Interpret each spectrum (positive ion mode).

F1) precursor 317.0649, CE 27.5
- 81.071 / 1.8
- 92.026 / 2.6 (C6H4O+•)
- 93.034 / 2.3 (C6H5O+)
- 95.086 / 2.2
- 121.029 / 1.7 (C7H5O2+)
- 153.018 / 15.9 (C7H5O4+)
- 201.055 / 1.7 (C12H9O3+)
- 217.049 / 2.5 (C12H9O4+)
- 228.042 / 3.3 (C13H8O4+•)
- 229.050 / 4.9 (C13H9O4+)
- 245.045 / 3.3 (C13H9O5+)
- 246.052 / 3.4 (C13H10O5+•)
- 257.045 / 3.0 (C14H9O5+)
- 273.039 / 3.3 (C14H9O6+)
- 274.047 / 6.5 (C14H10O6+•)
- 285.039 / 4.9 (C15H9O6+)
- 302.042 / 20.4 (C15H10O7+•)
- 317.066 / 100.0 (precursor)
-> The ion is C16H13O7+. Class: Flavonoids.

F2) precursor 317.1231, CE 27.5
- 81.071 / 7.8 (C6H9+)
- 91.055 / 12.1 (C7H7+)
- 95.050 / 13.8 (C6H7O+)
- 109.065 / 10.2 (C7H9O+)
- 123.044 / 17.9 (C7H7O2+)
- 133.029 / 10.0 (C8H5O2+)
- 133.101 / 20.3 (C10H13+)
- 137.060 / 23.6 (C8H9O2+)
- 140.047 / 89.4 (C7H8O3+•)
- 151.040 / 7.9 (C8H7O3+)
- 155.070 / 100.0 (C8H11O3+)
- 165.055 / 15.4 (C9H9O3+)
- 181.050 / 50.6 (C9H9O4+)
- 193.050 / 22.0
- 197.082 / 9.4 (C10H13O4+)
- 207.065 / 29.4 (C11H11O4+)
- 225.076 / 22.3 (C11H13O5+)
- 243.087 / 37.6 (C11H15O6+)
-> C14H21O8+ fits the precursor and fragments; [M+H]+ of C14H20O8. Structure not assigned.

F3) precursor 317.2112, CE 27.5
- 67.055 / 42.2 (C5H7+)
- 81.071 / 32.9 (C6H9+)
- 91.055 / 17.6 (C7H7+)
- 93.070 / 26.8 (C7H9+)
- 95.050 / 20.1 (C6H7O+)
- 95.086 / 29.7 (C7H11+)
- 105.070 / 25.5 (C8H9+)
- 107.086 / 43.7 (C8H11+)
- 109.065 / 18.4 (C7H9O+)
- 109.102 / 69.5 (C8H13+)
- 119.086 / 59.6 (C9H11+)
- 123.081 / 19.9 (C8H11O+)
- 133.101 / 15.5 (C10H13+)
- 137.096 / 60.4 (C9H13O+)
- 151.075 / 49.2 (C9H11O2+)
- 189.128 / 20.7 (C13H17O+)
- 207.138 / 20.2 (C13H19O2+)
- 317.211 / 100.0 (precursor)
-> Ion C20H29O3+, likely [M+H]+ of C20H28O3; structure open.
Possible structures for C20H28O3 [M+H]+ (probability): hydroxyretinoate, CC(C=CC1=C(C)C(O)CCC1(C)C)=CC=CC(C)=CC(=O)O: 0.18 | CC(C=CC1=C(C)C(=O)C(O)CC1(C)C)=CC=CC(C)=CCO: 0.07 | CC(C=CC=C(C)C=CC(=O)C1(C)CC(O)CC1(C)C)=CC=O: 0.05 | CC(C=CC=C(C)C=CC12OC1(C)CC(O)CC2(C)C)=CC=O (in silico): 0.03 | not listed: 0.67

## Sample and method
Source given for the study: Melia azedarach
MS platform: Q Exactive
Study: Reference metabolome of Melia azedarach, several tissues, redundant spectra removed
